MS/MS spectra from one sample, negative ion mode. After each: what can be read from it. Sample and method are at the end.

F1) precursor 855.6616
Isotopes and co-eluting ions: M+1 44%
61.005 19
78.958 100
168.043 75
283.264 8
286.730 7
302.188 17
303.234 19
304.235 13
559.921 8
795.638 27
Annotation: Lipid: SM 42:3;O2 (C47H91N2O6P, [M+HCOO]-). Retention time: 682 s.
Fragment ions: 303.234 C20H31O2-; 168.043 C8H8O4-•

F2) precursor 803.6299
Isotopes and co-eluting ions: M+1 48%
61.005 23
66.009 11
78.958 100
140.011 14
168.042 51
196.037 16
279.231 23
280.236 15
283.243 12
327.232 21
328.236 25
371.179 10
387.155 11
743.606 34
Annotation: Fragments are those of a sphingomyelin. Mass fits SM 38:1;O2, C43H87N2O6P, as [M+HCOO]-. Retention time: 683 s.
Fragment ions: 327.232 C15H36O5P-; 283.243 C21H31-; 168.042 C8H8O4-•; 140.011 C2H7NO4P-

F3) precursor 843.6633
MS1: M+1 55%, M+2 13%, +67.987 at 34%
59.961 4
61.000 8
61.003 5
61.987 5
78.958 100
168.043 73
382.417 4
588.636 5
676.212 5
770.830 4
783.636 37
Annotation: sphingomyelin; SM 41:2;O2; C46H91N2O6P; [M+HCOO]-. Sum composition; the individual chains are not resolved. Retention time: 686 s.
Fragment ions: 168.043 C8H8O4-•

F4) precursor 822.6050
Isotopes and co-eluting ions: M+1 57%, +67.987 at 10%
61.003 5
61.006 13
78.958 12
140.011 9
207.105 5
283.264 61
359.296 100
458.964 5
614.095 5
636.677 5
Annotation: [M-H]- of PE 18:0_24:4, C47H86NO8P (rule-based lipid annotation). Retention time: 696 s.
Fragment ions: 359.296 C24H39O2-

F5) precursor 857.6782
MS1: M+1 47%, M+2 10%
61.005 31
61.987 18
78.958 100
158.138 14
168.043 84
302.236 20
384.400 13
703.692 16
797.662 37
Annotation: Level 3: SM 42:2;O2 | C47H93N2O6P | [M+HCOO]-. Sum composition; the individual chains are not resolved. Retention time: 700 s.
Fragment ions: 302.236 C16H32NO4-; 168.043 C4H11NO4P-

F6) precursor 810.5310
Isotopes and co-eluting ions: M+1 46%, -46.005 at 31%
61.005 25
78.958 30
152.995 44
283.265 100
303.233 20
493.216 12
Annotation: Composition C44H77NO10P-; not identified further. Confidence 0.96. Retention time: 702 s.
Fragment ions: 303.233 C20H31O2-; 283.265 C18H35O2-

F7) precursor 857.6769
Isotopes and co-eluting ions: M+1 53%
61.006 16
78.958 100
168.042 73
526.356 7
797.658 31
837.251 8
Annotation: SM 42:2;O2, C47H93N2O6P, [M+HCOO]-; sphingomyelin by its class-specific fragments. Retention time: 721 s.
Fragment ions: 797.658 C46H90N2O6P- loss of C2H4O2; 168.042 C8H8O4-•

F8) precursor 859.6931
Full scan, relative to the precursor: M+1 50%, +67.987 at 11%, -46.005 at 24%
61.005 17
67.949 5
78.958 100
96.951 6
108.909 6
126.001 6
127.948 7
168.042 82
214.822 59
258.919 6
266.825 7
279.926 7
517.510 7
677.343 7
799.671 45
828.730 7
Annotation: Level 3: SM 42:1;O2 | C47H95N2O6P | [M+HCOO]-. Only the total of carbons and double bonds is known. Retention time: 753 s.
Fragment ions: 799.671 C46H92N2O6P- loss of C2H4O2

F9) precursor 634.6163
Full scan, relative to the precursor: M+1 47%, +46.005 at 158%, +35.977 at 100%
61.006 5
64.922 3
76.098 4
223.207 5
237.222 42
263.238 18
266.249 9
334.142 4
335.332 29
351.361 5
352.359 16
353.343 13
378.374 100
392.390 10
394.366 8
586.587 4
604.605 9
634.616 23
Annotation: Ion C41H80NO3-, likely [M-H]- of C41H81NO3; structure open. Class: Sphingolipids. Confidence 0.98. Retention time: 755 s.
Fragment ions: 634.616 C41H80NO3- precursor; 604.605 C40H78NO2- loss of CH2O; 392.390 C26H50NO-; 378.374 C25H48NO-; 353.343 C23H45O2-; 352.359 C23H46NO-; 266.249 C17H32NO-; 263.238 C18H31O-; 223.207 C15H27O-

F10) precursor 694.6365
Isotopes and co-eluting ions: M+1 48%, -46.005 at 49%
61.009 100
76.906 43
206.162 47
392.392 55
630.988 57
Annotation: Composition C43H84NO5-; not identified further. Confidence 0.95. Retention time: 782 s.
Fragment ions: 392.392 C26H50NO-

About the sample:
Sample origin: Mus musculus
Mass spectrometer: Thermo Q Exactive HF-X Orbitrap
Material: liver
Strain: C57BL/6J
Genotype: wild type
Extract: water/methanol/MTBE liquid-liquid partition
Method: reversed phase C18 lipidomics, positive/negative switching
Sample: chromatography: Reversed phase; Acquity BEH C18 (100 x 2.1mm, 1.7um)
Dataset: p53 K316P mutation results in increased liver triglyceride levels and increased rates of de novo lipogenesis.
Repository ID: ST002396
